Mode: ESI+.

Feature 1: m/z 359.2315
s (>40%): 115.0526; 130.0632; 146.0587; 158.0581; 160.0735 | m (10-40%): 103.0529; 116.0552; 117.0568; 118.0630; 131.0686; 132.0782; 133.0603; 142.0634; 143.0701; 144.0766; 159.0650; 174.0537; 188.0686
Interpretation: Putatively Ochropposinine (C21H30N2O3, [M+H]+): CCC1CN2CCc3c([nH]c4cc(OC)c(OC)cc34)C2CC1CCO Regioisomers cannot be ruled out by MS2.
Annotated peaks: 188.0686 C11H10NO2+ (loss of C10H21NO) | 174.0537 C10H8NO2+ (loss of C11H23NO) | 146.0587 C9H8NO+ | 143.0701 C7H11O3+ | 142.0634 C10H8N+ | 133.0603 C4H9N2O3+ | 115.0526 C9H7+ | 103.0529 C8H7+

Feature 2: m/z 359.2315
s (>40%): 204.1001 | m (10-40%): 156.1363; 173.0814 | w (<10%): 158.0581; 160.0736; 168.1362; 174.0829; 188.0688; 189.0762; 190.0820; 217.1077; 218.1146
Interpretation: Neutral formula C21H30N2O3 ([M+H]+); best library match Ochropposinine, SMILES CCC1CN2CCc3c([nH]c4cc(OC)c(OC)cc34)C2CC1CCO.
Annotated peaks: 204.1001 C12H14NO2+ (loss of C9H17NO) | 188.0688 C11H10NO2+ (loss of C10H21NO)

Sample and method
Study design: A spectral library of 172 monoterpene indole alkaloid reference compounds was recorded by LC-MS/MS from eight natural product laboratories. Each run is a single pure standard; the library was validated by dereplicating a Catharanthus roseus leaf extract.
Sample: material: standard: Ochropposinine; run type: standard; extract: methanol; method: Agilent 6530 ESI-Q-TOF positive mode, C18, MS/MS 30/50/70 eV
Title: MetaboLights MTBLS142 - GNPS Collected tandem mass spectrometry data on monoterpene indole alkaloids from natural product chemistry research
